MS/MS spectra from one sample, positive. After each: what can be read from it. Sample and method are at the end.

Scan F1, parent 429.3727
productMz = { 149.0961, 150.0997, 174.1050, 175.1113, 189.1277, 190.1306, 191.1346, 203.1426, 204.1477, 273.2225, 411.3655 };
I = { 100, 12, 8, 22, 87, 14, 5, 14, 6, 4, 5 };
label = ["C10H13O+", "", "", "C12H15O+", "C13H17O+", "", "", "C14H19O+", "", "C19H29O+", ""]
Call: Ion formula C29H49O2+; adduct and structure open. Class: Prenol lipids. Estimated probability 1.00. It comes off at 551 s.

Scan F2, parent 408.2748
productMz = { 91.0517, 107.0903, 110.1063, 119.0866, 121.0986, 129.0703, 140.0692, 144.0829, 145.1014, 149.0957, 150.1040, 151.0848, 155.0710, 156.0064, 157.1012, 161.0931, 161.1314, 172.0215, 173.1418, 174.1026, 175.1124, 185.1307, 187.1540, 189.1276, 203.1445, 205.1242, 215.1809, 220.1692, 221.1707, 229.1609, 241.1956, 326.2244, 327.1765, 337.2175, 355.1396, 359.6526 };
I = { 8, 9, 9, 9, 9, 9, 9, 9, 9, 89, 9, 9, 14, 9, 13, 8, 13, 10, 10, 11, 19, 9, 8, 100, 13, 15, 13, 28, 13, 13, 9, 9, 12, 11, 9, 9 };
label = ["", "", "", "C9H11+", "", "C10H9+", "", "", "C11H13+", "C10H13O+", "", "", "C8H11O3+", "", "C12H13+", "", "C12H17+", "", "", "", "C12H15O+", "", "", "C13H17O+", "C14H19O+", "", "C16H23+", "C14H22NO+", "", "", "C18H25+", "", "", "C23H29O2+", "", ""]
Call: Ion formula C23H38NO5+; adduct and structure open. Estimated probability 0.91. It comes off at 554 s.

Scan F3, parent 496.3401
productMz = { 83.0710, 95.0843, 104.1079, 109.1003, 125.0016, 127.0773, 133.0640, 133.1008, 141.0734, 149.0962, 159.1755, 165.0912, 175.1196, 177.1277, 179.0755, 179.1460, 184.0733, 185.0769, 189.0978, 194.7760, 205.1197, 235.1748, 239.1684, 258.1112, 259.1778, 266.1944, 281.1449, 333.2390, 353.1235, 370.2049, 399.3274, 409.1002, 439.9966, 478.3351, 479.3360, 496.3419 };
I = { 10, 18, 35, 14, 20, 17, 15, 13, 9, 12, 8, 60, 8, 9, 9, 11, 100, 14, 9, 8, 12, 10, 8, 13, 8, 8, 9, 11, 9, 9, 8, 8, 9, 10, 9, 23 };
label = ["", "", "C5H14NO+", "C8H13+", "", "", "C9H9O+", "C10H13+", "", "C10H13O+", "C10H23O+", "C10H13O2+", "", "C12H17O+", "", "", "C5H15NO4P+", "", "", "", "", "", "", "", "", "", "", "", "", "", "", "", "", "", "", "C24H51NO7P+ precursor"]
Call: lysophosphatidylcholine; LPC 16:0; C24H50NO7P; [M+H]+. It comes off at 552 s.

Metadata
Source: Homo sapiens
Instrument: maXis
Study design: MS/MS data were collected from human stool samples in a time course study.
Material: stool
Method: maXis instrument, MS/MS
Dataset: Human Stool Study from Human Stool
Accession: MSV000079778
